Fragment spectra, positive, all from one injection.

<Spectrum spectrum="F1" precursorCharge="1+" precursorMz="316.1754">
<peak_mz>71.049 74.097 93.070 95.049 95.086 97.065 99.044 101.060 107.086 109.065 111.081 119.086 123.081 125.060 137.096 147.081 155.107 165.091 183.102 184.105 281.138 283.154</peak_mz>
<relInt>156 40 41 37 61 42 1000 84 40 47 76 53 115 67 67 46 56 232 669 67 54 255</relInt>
<annotation>"C4H7O+" "" "C7H9+" "" "C7H11+" "C6H9O+" "C5H7O2+" "C5H9O2+" "C8H11+" "C7H9O+" "C7H11O+" "C9H11+" "C8H11O+" "C7H9O2+" "C9H13O+" "C10H11O+" "C9H15O2+" "C10H13O2+" "C10H15O3+" "" "C15H21O5+" ""</annotation>
</Spectrum>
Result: Likely formula C15H22O6 ([M+NH4]+, ion C15H26NO6+). Confidence 0.98. Observed at 3.0 min.

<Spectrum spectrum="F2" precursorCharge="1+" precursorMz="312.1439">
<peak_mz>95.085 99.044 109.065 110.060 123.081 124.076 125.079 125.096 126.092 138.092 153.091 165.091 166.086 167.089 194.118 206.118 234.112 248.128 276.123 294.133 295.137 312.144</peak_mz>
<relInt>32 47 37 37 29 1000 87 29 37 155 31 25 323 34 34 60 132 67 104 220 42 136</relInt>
<annotation>"" "C5H7O2+" "" "" "" "C7H10NO+" "" "" "" "C8H12NO+" "" "" "C9H12NO2+" "" "" "C12H16NO2+" "C13H16NO3+" "C14H18NO3+" "C15H18NO4+" "C15H20NO5+" "" "C15H22NO6+ (precursor)"</annotation>
</Spectrum>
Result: Composition C15H22NO6+; not identified further. Confidence 0.99. Observed at 2.9 min.

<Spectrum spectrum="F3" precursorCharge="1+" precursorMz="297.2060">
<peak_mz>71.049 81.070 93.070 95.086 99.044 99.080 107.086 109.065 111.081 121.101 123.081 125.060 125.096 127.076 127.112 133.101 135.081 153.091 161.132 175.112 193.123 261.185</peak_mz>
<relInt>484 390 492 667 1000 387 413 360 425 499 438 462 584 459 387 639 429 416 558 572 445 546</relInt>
<annotation>"C4H7O+" "C6H9+" "C7H9+" "C7H11+" "C5H7O2+" "C6H11O+" "C8H11+" "C7H9O+" "C7H11O+" "C9H13+" "C8H11O+" "C7H9O2+" "C8H13O+" "C7H11O2+" "C8H15O+" "C10H13+" "C9H11O+" "C9H13O2+" "C12H17+" "" "C12H17O2+" "C17H25O2+"</annotation>
</Spectrum>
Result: Composition C17H29O4+; not identified further. Confidence 0.99. Observed at 3.1 min.

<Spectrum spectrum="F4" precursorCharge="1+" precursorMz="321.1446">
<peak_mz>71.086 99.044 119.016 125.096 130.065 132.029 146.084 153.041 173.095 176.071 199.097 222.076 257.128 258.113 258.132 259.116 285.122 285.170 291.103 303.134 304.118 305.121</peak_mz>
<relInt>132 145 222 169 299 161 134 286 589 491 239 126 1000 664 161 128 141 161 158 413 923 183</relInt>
<annotation>"C5H11+" "C5H7O2+" "" "C8H13O+" "C9H8N+" "C4H6NO4+" "C9H10N2+•" "" "" "C10H10NO2+" "C10H15O4+" "C11H12NO4+" "C15H17N2O2+" "C15H16NO3+" "" "" "" "" "" "C16H19N2O4+" "C16H18NO5+" ""</annotation>
</Spectrum>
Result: Likely formula C16H20N2O5 ([M+H]+, ion C16H21N2O5+). Confidence 0.77. Observed at 3.1 min.

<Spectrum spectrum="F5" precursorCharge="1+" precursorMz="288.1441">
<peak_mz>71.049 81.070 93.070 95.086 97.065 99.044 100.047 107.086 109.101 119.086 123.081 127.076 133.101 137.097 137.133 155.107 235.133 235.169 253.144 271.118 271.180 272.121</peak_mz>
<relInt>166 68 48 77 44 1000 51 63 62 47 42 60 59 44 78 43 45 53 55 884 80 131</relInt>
<annotation>"C4H7O+" "C6H9+" "C7H9+" "C7H11+" "C6H9O+" "C5H7O2+" "" "C8H11+" "C8H13+" "C9H11+" "C8H11O+" "C7H11O2+" "C10H13+" "C9H13O+" "C10H17+" "C9H15O2+" "" "" "" "C13H19O6+" "" ""</annotation>
</Spectrum>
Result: Likely formula C13H18O6 ([M+NH4]+, ion C13H22NO6+). Confidence 0.79. Observed at 3.2 min.

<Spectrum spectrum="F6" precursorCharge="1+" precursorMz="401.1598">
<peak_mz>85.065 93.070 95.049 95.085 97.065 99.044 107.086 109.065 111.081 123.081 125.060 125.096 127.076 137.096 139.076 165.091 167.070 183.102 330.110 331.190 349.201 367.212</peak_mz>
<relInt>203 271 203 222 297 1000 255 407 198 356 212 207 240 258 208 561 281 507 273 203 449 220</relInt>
<annotation>"C5H9O+" "C7H9+" "C6H7O+" "C7H11+" "C6H9O+" "C5H7O2+" "C8H11+" "C7H9O+" "C7H11O+" "C8H11O+" "C7H9O2+" "C8H13O+" "C7H11O2+" "C9H13O+" "C8H11O2+" "C10H13O2+" "C9H11O3+" "C10H15O3+" "C18H18O6+•" "" "" ""</annotation>
</Spectrum>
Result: Best ion formula, uncertain: C22H25O7+. Confidence 0.57. Observed at 3.5 min.

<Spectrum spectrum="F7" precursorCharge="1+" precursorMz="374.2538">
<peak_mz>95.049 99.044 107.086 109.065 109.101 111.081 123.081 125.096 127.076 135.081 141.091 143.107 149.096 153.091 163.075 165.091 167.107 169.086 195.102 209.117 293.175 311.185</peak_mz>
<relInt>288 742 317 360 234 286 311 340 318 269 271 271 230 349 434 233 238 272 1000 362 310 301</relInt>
<annotation>"C6H7O+" "C5H7O2+" "C8H11+" "C7H9O+" "C8H13+" "C7H11O+" "C8H11O+" "C8H13O+" "C7H11O2+" "C9H11O+" "C8H13O2+" "C8H15O2+" "C10H13O+" "C9H13O2+" "C10H11O2+" "C10H13O2+" "C10H15O2+" "C9H13O3+" "C11H15O3+" "" "C17H25O4+" "C17H27O5+"</annotation>
</Spectrum>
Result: Likely formula C19H32O6 ([M+NH4]+, ion C19H36NO6+). Confidence 0.92. Observed at 3.1 min.

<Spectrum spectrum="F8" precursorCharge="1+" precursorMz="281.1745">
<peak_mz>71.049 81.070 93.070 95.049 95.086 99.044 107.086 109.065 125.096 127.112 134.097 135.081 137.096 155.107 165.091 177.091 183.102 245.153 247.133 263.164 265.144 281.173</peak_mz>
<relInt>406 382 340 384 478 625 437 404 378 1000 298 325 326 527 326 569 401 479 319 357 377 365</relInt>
<annotation>"C4H7O+" "C6H9+" "C7H9+" "C6H7O+" "C7H11+" "C5H7O2+" "C8H11+" "C7H9O+" "C8H13O+" "C8H15O+" "" "C9H11O+" "C9H13O+" "C9H15O2+" "C10H13O2+" "C11H13O2+" "C10H15O3+" "C16H21O2+" "C15H19O3+" "C16H23O3+" "C15H21O4+" "C16H25O4+ (precursor)"</annotation>
</Spectrum>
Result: Composition C16H25O4+; not identified further. Confidence 1.00. Observed at 3.5 min.

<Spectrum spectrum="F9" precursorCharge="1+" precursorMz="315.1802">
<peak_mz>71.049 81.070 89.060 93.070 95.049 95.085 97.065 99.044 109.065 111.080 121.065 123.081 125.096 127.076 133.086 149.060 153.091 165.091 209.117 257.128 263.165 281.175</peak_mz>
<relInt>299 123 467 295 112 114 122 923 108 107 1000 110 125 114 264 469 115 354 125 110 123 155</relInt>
<annotation>"C4H7O+" "C6H9+" "C4H9O2+" "C7H9+" "C6H7O+" "C7H11+" "C6H9O+" "C5H7O2+" "C7H9O+" "C7H11O+" "C8H9O+" "C8H11O+" "C8H13O+" "C7H11O2+" "C6H13O3+" "C9H9O2+" "C9H13O2+" "C10H13O2+" "C12H17O3+" "" "" ""</annotation>
</Spectrum>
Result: Composition C16H27O6+; not identified further. Confidence 0.90. Observed at 3.5 min.

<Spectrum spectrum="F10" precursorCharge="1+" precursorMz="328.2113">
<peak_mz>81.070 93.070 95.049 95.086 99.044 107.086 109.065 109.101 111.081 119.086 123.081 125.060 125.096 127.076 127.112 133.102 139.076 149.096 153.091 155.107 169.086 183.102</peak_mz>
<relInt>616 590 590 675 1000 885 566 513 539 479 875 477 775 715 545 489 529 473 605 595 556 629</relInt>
<annotation>"C6H9+" "C7H9+" "C6H7O+" "C7H11+" "C5H7O2+" "C8H11+" "C7H9O+" "C8H13+" "C7H11O+" "C9H11+" "C8H11O+" "C7H9O2+" "C8H13O+" "C7H11O2+" "C8H15O+" "C10H13+" "C8H11O2+" "C10H13O+" "C9H13O2+" "C9H15O2+" "C9H13O3+" "C10H15O3+"</annotation>
</Spectrum>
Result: Composition C17H30NO5+; not identified further. Another ion of the same compound would help confirm this. Confidence 0.96. Observed at 3.3 min.

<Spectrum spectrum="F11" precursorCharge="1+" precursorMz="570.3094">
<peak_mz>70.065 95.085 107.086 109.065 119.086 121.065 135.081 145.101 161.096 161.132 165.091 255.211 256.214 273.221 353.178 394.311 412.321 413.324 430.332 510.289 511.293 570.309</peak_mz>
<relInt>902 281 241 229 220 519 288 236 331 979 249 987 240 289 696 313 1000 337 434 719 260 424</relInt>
<annotation>"C4H8N+" "C7H11+" "C8H11+" "C7H9O+" "C9H11+" "C8H9O+" "C9H11O+" "C11H13+" "C11H13O+" "C12H17+" "C10H13O2+" "C19H27+" "" "C19H29O+" "C19H29O4S+" "C27H40NO+" "C27H42NO2+" "" "C27H44NO3+" "C27H44NO6S+" "" "C29H48NO8S+ (precursor)"</annotation>
</Spectrum>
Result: Likely formula C29H47NO8S ([M+H]+, ion C29H48NO8S+). Class: Steroids and steroid derivatives. Confidence 0.93. Observed at 3.5 min.

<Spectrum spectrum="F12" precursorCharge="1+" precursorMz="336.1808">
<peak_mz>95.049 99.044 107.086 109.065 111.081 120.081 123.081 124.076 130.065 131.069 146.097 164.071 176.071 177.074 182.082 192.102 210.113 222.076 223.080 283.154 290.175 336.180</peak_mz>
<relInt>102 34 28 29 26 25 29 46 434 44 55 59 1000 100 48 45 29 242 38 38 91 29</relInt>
<annotation>"C6H7O+" "" "" "" "" "" "" "C7H10NO+" "C9H8N+" "" "C10H12N+" "C9H10NO2+" "C10H10NO2+" "" "C9H12NO3+" "C11H14NO2+" "" "C11H12NO4+" "" "" "C17H24NO3+" "C18H26NO5+ (precursor)"</annotation>
</Spectrum>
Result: Likely formula C18H25NO5 ([M+H]+, ion C18H26NO5+). Confidence 0.96. Observed at 3.1 min.
Chance of each structure for C18H25NO5 [M+H]+: CCCCCC(=O)CC(NC(Cc1ccccc1)C(=O)O)C(=O)O (in silico) 0.17; none of these 0.83

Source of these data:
Sample origin: Homo sapiens
Instrument: Q Exactive
Study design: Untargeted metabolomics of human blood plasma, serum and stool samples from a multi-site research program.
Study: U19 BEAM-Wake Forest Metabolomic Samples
